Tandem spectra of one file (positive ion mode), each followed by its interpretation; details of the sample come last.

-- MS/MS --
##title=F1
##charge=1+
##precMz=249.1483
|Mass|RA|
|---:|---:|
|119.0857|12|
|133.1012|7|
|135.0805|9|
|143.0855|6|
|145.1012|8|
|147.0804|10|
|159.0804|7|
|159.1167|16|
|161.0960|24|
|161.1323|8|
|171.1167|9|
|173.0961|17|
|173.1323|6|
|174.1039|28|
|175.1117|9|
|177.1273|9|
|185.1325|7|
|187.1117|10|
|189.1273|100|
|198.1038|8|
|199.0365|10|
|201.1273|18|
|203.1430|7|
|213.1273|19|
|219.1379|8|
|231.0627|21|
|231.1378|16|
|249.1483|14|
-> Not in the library, but it fragments like Artemisin (CC1=C2C3OC(=O)C(C)C3C(O)CC2(C)C=CC1=O) offset by -13.9793 = +H2 -O. 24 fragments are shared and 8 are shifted. Formula C15H20O3, [M+H]+. Treat the relationship as a lead only. Eluted at 3.5 min.
Peak assignments: 119.0857: C9H11+ loss of C6H10O3 | 133.1012: C10H13+ loss of C5H8O3 | 135.0805: C9H11O+ loss of C6H10O2 | 143.0855: C11H11+ loss of C4H10O3 | 145.1012: C11H13+ loss of C4H8O3 | 147.0804: C10H11O+ loss of C5H10O2 | 159.0804: C11H11O+ loss of C4H10O2 | 159.1167: C12H15+ loss of C3H6O3 | 161.0960: C11H13O+ loss of C4H8O2 | 161.1323: C12H17+ loss of C3H4O3 | 171.1167: C13H15+ loss of C2H6O3 | 173.0961: C12H13O+ loss of C3H8O2 | 173.1323: C13H17+ loss of C2H4O3 | 174.1039: C12H14O+• | 175.1117: C12H15O+ loss of C3H6O2 | 185.1325: C14H17+ loss of CH2O2 + H2O | 187.1117: C13H15O+ loss of C2H6O2 | 189.1273: C13H17O+ loss of C2H4O2 | 201.1273: C14H17O+ loss of CH4O2 | 203.1430: C14H19O+ loss of CH2O2 | 213.1273: C15H17O+ loss of 2 H2O | 231.1378: C15H19O2+ loss of H2O | 249.1483: C15H21O3+ precursor

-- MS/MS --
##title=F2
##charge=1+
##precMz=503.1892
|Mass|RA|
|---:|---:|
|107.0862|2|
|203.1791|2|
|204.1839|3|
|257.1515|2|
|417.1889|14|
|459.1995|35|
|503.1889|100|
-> Ion C24H32NaO10+, likely [M+Na]+ of C24H32O10; structure open. Class: Prenol lipids. Estimated probability 0.94. Eluted at 4.6 min.
Peak assignments: 107.0862: C8H11+ | 203.1791: C15H23+ | 257.1515: C15H22NaO2+ | 417.1889: C21H30NaO7+ loss of C3H2O3 | 459.1995: C23H32NaO8+ loss of CO2 | 503.1889: C24H32NaO10+ precursor

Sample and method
Source: Stachytarpheta cayennensis
Mass spectrometer: Q Exactive
Latitude and longitude as deposited: 21.62 N, 158.02 W
Extract: methanol-water (4:1)
Material: plant
Method: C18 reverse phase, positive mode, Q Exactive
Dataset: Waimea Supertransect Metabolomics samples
